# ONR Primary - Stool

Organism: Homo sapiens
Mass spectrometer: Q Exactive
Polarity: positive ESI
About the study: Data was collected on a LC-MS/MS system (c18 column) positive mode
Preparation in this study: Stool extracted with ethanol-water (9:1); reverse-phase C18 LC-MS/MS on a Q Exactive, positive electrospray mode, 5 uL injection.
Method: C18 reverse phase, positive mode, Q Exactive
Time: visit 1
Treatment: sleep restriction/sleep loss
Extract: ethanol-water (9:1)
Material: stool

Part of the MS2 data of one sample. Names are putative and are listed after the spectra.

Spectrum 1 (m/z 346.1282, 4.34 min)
peakList = [(148.0757, 4, "C9H10NO+"), (180.1020, 19, "C10H14NO2+"), (240.7464, 3), (256.0980, 4), (268.0964, 6, "C16H14NO3+ (loss of C2H6O3)"), (286.1070, 8, "C16H16NO4+ (loss of C2H4O2)"), (296.0909, 4, "C17H14NO4+ (loss of CH6O2)"), (328.1179, 16, "C18H18NO5+ (loss of H2O)"), (331.1040, 17, "C17H17NO6+•"), (346.1285, 100, "C18H20NO6+ precursor")]
Spectrum 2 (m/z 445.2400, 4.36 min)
peakList = [(55.0548, 16, "C4H7+"), (67.0546, 33, "C5H7+"), (83.0857, 32, "C6H11+"), (95.0856, 14, "C7H11+"), (97.1012, 100, "C7H13+"), (107.0856, 15, "C8H11+"), (109.1012, 92, "C8H13+"), (121.1013, 9, "C9H13+"), (125.0962, 73, "C8H13O+"), (133.1006, 9, "C10H13+"), (137.0963, 10, "C9H13O+"), (153.0912, 9, "C9H13O2+"), (155.1069, 31, "C9H15O2+"), (173.1172, 73, "C9H17O3+"), (189.1121, 65, "C9H17O4+"), (227.1281, 29, "C12H19O4+"), (427.2361, 8), (445.2418, 43, "C20H38NaO9+ precursor")]
Spectrum 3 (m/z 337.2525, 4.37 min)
peakList = [(74.9611, 4), (81.0701, 6, "C6H9+"), (99.8537, 5), (107.0853, 6, "C8H11+"), (109.1014, 10, "C8H13+"), (117.0498, 6), (119.0852, 7, "C9H11+"), (125.1200, 5), (209.1329, 37, "C16H17+"), (227.1436, 10, "C16H19O+"), (238.1689, 5), (319.2426, 59, "C24H31+ (loss of H2O)"), (337.2526, 100, "C24H33O+ precursor")]
Spectrum 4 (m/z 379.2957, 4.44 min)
peakList = [(67.0546, 12, "C5H7+"), (69.0702, 3, "C5H9+"), (72.0810, 65, "C4H10N+"), (81.0701, 12, "C6H9+"), (93.0698, 6, "C7H9+"), (95.0856, 13, "C7H11+"), (97.0647, 3, "C6H9O+"), (98.0599, 3, "C5H8NO+"), (107.0853, 3, "C8H11+"), (109.1012, 11, "C8H13+"), (119.0854, 3, "C9H11+"), (133.1012, 3, "C10H13+"), (135.1165, 3, "C10H15+"), (245.1891, 5, "C17H25O+"), (344.2591, 15, "C22H34NO2+ (loss of H2O + NH3)"), (361.2848, 22, "C22H37N2O2+ (loss of H2O)"), (362.2688, 17, "C22H36NO3+ (loss of NH3)"), (379.2952, 100, "C22H39N2O3+ precursor")]
Spectrum 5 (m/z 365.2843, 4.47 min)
peakList = [(95.0856, 26, "C7H11+"), (143.0855, 30, "C11H11+"), (145.1013, 33, "C11H13+"), (157.1011, 12, "C12H13+"), (169.1013, 38, "C13H13+"), (171.1171, 13, "C13H15+"), (183.1168, 24, "C14H15+"), (195.1174, 24, "C15H15+"), (197.1323, 15, "C15H17+"), (225.1641, 32, "C17H21+"), (239.1792, 15, "C18H23+"), (251.1790, 20, "C19H23+"), (265.1951, 23, "C20H25+"), (283.2048, 57, "C20H27O+ (loss of C6H10)"), (297.2210, 13, "C21H29O+ (loss of C5H8)"), (309.2183, 16), (347.2741, 25, "C26H35+ (loss of H2O)"), (365.2839, 100, "C26H37O+ precursor")]
Spectrum 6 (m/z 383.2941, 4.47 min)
peakList = [(81.0701, 18, "C6H9+"), (93.0700, 14, "C7H9+"), (95.0856, 47, "C7H11+"), (107.0853, 14, "C8H11+"), (109.1013, 12, "C8H13+"), (133.1012, 17, "C10H13+"), (145.1009, 27, "C11H13+"), (147.1170, 16, "C11H15+"), (169.1010, 16, "C13H13+"), (183.1164, 15, "C14H15+"), (187.1484, 20, "C14H19+"), (239.1787, 25, "C18H23+"), (251.1790, 29, "C19H23+"), (265.1949, 14, "C20H25+"), (305.2260, 13, "C23H29+ (loss of C3H10O2)"), (347.2728, 42, "C26H35+ (loss of 2 H2O)"), (365.2840, 54, "C26H37O+ (loss of H2O)"), (383.2944, 100, "C26H39O2+ precursor")]
Spectrum 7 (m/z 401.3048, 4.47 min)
peakList = [(81.0701, 23, "C6H9+"), (93.0700, 31, "C7H9+"), (95.0856, 69, "C7H11+"), (107.0856, 35, "C8H11+"), (109.1013, 27, "C8H13+"), (133.1011, 23, "C10H13+"), (145.1009, 35, "C11H13+"), (147.1172, 24, "C11H15+"), (159.1168, 28, "C12H15+"), (171.1169, 25, "C13H15+"), (187.1485, 25, "C14H19+"), (213.1641, 23, "C16H21+"), (225.1633, 23), (239.1792, 29), (251.1791, 30), (347.2736, 51, "C26H35+ (loss of 3 H2O)"), (365.2839, 97, "C26H37O+ (loss of 2 H2O)"), (383.2944, 100, "C26H39O2+ (loss of H2O)")]
Spectrum 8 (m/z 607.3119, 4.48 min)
peakList = [(124.0755, 6, "C7H10NO+"), (148.0757, 24, "C9H10NO+"), (166.0863, 100, "C9H12NO2+"), (167.0898, 5), (168.1024, 2), (180.1020, 51, "C10H14NO2+"), (273.1597, 6, "C16H21N2O2+"), (287.1388, 6, "C16H19N2O3+"), (291.1699, 22, "C16H23N2O3+"), (301.1541, 7, "C17H21N2O3+"), (303.1696, 18, "C17H23N2O3+"), (305.1489, 9, "C16H21N2O4+")]
Spectrum 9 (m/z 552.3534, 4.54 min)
peakList = [(54.0761, 5), (81.0702, 7, "C6H9+"), (83.0488, 4, "C5H7O+"), (84.0447, 6, "C4H6NO+"), (97.0286, 6, "C5H5O2+"), (98.0601, 8, "C5H8NO+"), (123.0804, 5, "C8H11O+"), (126.0547, 4, "C6H8NO2+"), (144.0658, 19, "C6H10NO3+"), (162.0764, 28, "C6H12NO4+"), (303.2309, 6, "C20H31O2+"), (372.2892, 47, "C24H38NO2+"), (390.3001, 100, "C24H40NO3+"), (391.3060, 6), (399.1448, 5), (409.2753, 10), (534.3442, 19, "C30H48NO7+ (loss of H2O)"), (552.3521, 38, "C30H50NO8+ precursor")]
Spectrum 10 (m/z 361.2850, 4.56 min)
peakList = [(67.0546, 22, "C5H7+"), (69.0703, 11, "C5H9+"), (72.0811, 95, "C4H10N+"), (81.0702, 21, "C6H9+"), (95.0854, 14, "C7H11+"), (109.1012, 13, "C8H13+"), (123.1170, 12, "C9H15+"), (147.0807, 19, "C10H11O+"), (151.0753, 12, "C9H11O2+"), (175.0757, 23, "C11H11O2+"), (175.1119, 13, "C12H15O+"), (227.1807, 12), (245.1902, 18, "C17H25O+"), (255.1742, 11), (273.1855, 20, "C18H25O2+ (loss of C4H12N2)"), (290.2095, 20), (344.2581, 64, "C22H34NO2+ (loss of NH3)"), (361.2847, 100, "C22H37N2O2+ precursor")]
Spectrum 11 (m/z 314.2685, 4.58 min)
peakList = [(57.0703, 3, "C4H9+"), (67.0546, 10, "C5H7+"), (69.0701, 8, "C5H9+"), (71.0856, 9, "C5H11+"), (81.0702, 15, "C6H9+"), (83.0857, 5, "C6H11+"), (93.0697, 4, "C7H9+"), (95.0856, 11, "C7H11+"), (97.1011, 4, "C7H13+"), (109.1011, 5, "C8H13+"), (121.1011, 7, "C9H13+"), (142.1590, 13, "C9H20N+"), (154.1224, 8, "C9H16NO+"), (172.1337, 17, "C9H18NO2+"), (278.2489, 22), (296.2582, 66, "C18H34NO2+ (loss of H2O)"), (297.2610, 3), (314.2685, 100, "C18H36NO3+ precursor")]
Spectrum 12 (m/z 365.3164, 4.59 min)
peakList = [(55.0546, 5, "C4H7+"), (67.0545, 5, "C5H7+"), (70.0654, 24, "C4H8N+"), (72.0811, 76, "C4H10N+"), (73.0652, 5, "C4H9O+"), (79.0543, 4, "C6H7+"), (81.0702, 19, "C6H9+"), (95.0855, 17, "C7H11+"), (98.0598, 5, "C5H8NO+"), (107.0851, 5, "C8H11+"), (109.1011, 5, "C8H13+"), (121.1011, 5, "C9H13+"), (133.1012, 5, "C10H13+"), (135.1168, 5, "C10H15+"), (330.2786, 6, "C22H36NO+ (loss of H2O + NH3)"), (348.2518, 5), (348.2900, 71, "C22H38NO2+ (loss of NH3)"), (365.3169, 100, "C22H41N2O2+ precursor")]
Spectrum 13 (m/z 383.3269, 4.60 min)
peakList = [(55.0548, 5, "C4H7+"), (67.0545, 6, "C5H7+"), (70.0655, 21, "C4H8N+"), (70.9965, 4), (72.0811, 60, "C4H10N+"), (81.0698, 8, "C6H9+"), (93.0700, 9, "C7H9+"), (95.0856, 22, "C7H11+"), (107.0856, 7, "C8H11+"), (133.1008, 5, "C10H13+"), (135.1164, 9, "C10H15+"), (210.0179, 5), (237.1628, 5), (327.0642, 5), (348.2897, 65, "C22H38NO2+ (loss of H2O + NH3)"), (349.2914, 8), (365.3173, 100, "C22H41N2O2+ (loss of H2O)")]
Spectrum 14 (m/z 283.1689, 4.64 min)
peakList = [(107.0491, 100, "C7H7O+"), (108.0524, 3), (133.0647, 11, "C9H9O+"), (147.0803, 7, "C10H11O+"), (189.1274, 10, "C13H17O+ (loss of C6H6O)"), (283.1692, 6, "C19H23O2+ precursor")]
Spectrum 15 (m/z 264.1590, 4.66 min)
peakList = [(66.8986, 5), (73.0982, 4), (79.0520, 4), (81.0700, 8, "C6H9+"), (95.0855, 9, "C7H11+"), (99.0444, 6, "C5H7O2+"), (108.0809, 8, "C7H10N+"), (123.0803, 7, "C8H11O+"), (134.0965, 69, "C9H12N+"), (146.0965, 6, "C10H12N+"), (165.0918, 19, "C10H13O2+ (loss of C5H9NO)"), (183.1019, 10, "C10H15O3+ (loss of C5H7N)"), (228.1377, 6, "C15H18NO+ (loss of 2 H2O)"), (246.1489, 11, "C15H20NO2+ (loss of H2O)"), (264.1596, 100, "C15H22NO3+ precursor")]
Spectrum 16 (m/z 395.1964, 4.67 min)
peakList = [(107.0492, 44, "C7H7O+"), (109.1014, 2), (152.0706, 3), (229.1334, 35, "C14H17N2O+"), (271.1203, 30, "C16H17NO3+•"), (271.1450, 4, "C16H19N2O2+"), (272.1277, 8, "C16H18NO3+"), (289.1543, 100, "C16H21N2O3+"), (290.1570, 8), (395.1940, 13, "C23H27N2O4+ precursor")]
Spectrum 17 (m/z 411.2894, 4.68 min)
peakList = [(81.0702, 9, "C6H9+"), (85.0653, 7, "C5H9O+"), (93.0698, 9, "C7H9+"), (107.0856, 11, "C8H11+"), (109.1014, 13, "C8H13+"), (119.0855, 13, "C9H11+"), (121.1012, 13, "C9H13+"), (133.1005, 10, "C10H13+"), (145.1017, 13, "C11H13+"), (169.1010, 8, "C13H13+"), (171.1173, 9, "C13H15+"), (183.1167, 8, "C14H15+"), (234.9525, 7), (242.8469, 7), (257.1539, 35, "C17H21O2+"), (280.3372, 7), (393.2773, 27, "C27H37O2+ (loss of H2O)"), (411.2887, 100, "C27H39O3+ precursor")]
Spectrum 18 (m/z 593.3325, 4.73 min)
peakList = [(124.0760, 2), (180.1018, 43, "C10H14NO2+"), (271.1437, 4), (283.1435, 2), (285.1588, 5, "C17H21N2O2+"), (299.2769, 3), (301.1538, 26, "C17H21N2O3+"), (302.1548, 2), (303.1701, 17, "C17H23N2O3+"), (343.1260, 3), (343.1656, 44, "C19H23N2O4+"), (344.1726, 100, "C19H24N2O4+•"), (345.1751, 3), (349.3367, 2), (468.2490, 8, "C26H34N3O5+"), (469.2528, 4), (512.1229, 2), (593.3342, 20, "C33H45N4O6+ precursor")]
Spectrum 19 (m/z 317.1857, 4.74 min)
peakList = [(88.8857, 3), (95.0858, 3), (138.0077, 4), (138.9666, 3), (143.1092, 3), (162.0919, 4), (180.1022, 14, "C10H14NO2+"), (192.1013, 12, "C11H14NO2+"), (193.1095, 5), (194.1173, 15, "C11H16NO2+"), (229.1335, 6, "C14H17N2O+ (loss of C4H8O2)"), (257.1645, 100, "C16H21N2O+ (loss of C2H4O2)"), (258.1685, 8), (288.1469, 4), (299.1745, 6, "C18H23N2O2+ (loss of H2O)"), (300.1615, 3), (317.1846, 88, "C18H25N2O3+ precursor")]
Spectrum 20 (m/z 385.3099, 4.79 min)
peakList = [(81.0699, 20, "C6H9+"), (95.0855, 23, "C7H11+"), (107.0855, 20, "C8H11+"), (109.1011, 20, "C8H13+"), (121.1013, 18, "C9H13+"), (129.0912, 22, "C7H13O2+"), (133.1013, 17, "C10H13+"), (135.1165, 22, "C10H15+"), (145.1013, 24, "C11H13+"), (147.1167, 21, "C11H15+"), (159.1169, 20, "C12H15+"), (161.1323, 18, "C12H17+"), (213.1631, 16, "C16H21+"), (227.1791, 17, "C17H23+"), (253.1949, 17, "C19H25+"), (349.2897, 21, "C26H37+ (loss of 2 H2O)"), (367.2985, 18, "C26H39O+ (loss of H2O)"), (385.3095, 100, "C26H41O2+ precursor")]

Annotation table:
1 (346.1282): Composition C18H20NO6+; not identified further.
2 (445.2400): Composition C20H38NaO9+; not identified further. This ion alone may not settle the call.
3 (337.2525): Best ion formula, uncertain: C24H33O+.
4 (379.2957): Likely formula C22H38N2O3 ([M+H]+, ion C22H39N2O3+).
5 (365.2843): Composition C26H37O+; not identified further. Possibly an in-source product of 6.
6 (383.2941): Composition C26H39O2+; not identified further. Class: Steroids and steroid derivatives. May be an in-source fragment of 7.
7 (401.3048): Level 3: related to the [M+H-H2O]+ ion of Deoxycholic acid, CC(CCC(=O)O)C1CCC2C3CCC4CC(O)CCC4(C)C3CC(O)C12C, with +C2H2 (+26.0157 Da). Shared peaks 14, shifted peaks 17. That gives C26H41O3+. The link is tentative.
8 (607.3119): Composition C33H43N4O7+; not identified further. Class: Tetrapyrroles and derivatives.
9 (552.3534): Composition C30H50NO8+; not identified further.
10 (361.2850): Composition C22H37N2O2+; not identified further.
11 (314.2685): Composition C18H36NO3+; not identified further.
12 (365.3164): Composition C22H41N2O2+; not identified further.
13 (383.3269): Likely formula C22H42N2O3 ([M+H]+, ion C22H43N2O3+).
14 (283.1689): Composition C19H23O2+; not identified further.
Possible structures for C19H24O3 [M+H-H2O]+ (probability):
- Centrolobol, Oc1ccc(CCCCC(O)CCc2ccc(O)cc2)cc1, p=10%
- not listed, p=90%
15 (264.1590): Composition C15H22NO3+; not identified further.
16 (395.1964): Likely formula C23H26N2O4 ([M+H]+, ion C23H27N2O4+).
17 (411.2894): Composition C27H39O3+; not identified further.
18 (593.3325): Likely formula C33H44N4O6 ([M+H]+, ion C33H45N4O6+). Class: Tetrapyrroles and derivatives.
Possible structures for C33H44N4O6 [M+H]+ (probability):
- Urobilinogen, CCC1=C(C)C(Cc2[nH]c(Cc3[nH]c(CC4NC(=O)C(C)=C4CC)c(C)c3CCC(=O)O)c(CCC(=O)O)c2C)NC1=O, p=54%
- CCC=C(C)C(Cc1[nH]c(C=C2N=C(CC3NC(=O)C(C)=C3CC)C(C)=C2CCC(=O)O)c(CCC(=O)O)c1C)NC=O, p=5%
- not listed, p=41%
19 (317.1857): Likely formula C18H24N2O3 ([M+H]+, ion C18H25N2O3+). Class: Tetrapyrroles and derivatives.
20 (385.3099): Composition C26H41O2+; not identified further. Class: Steroids and steroid derivatives.
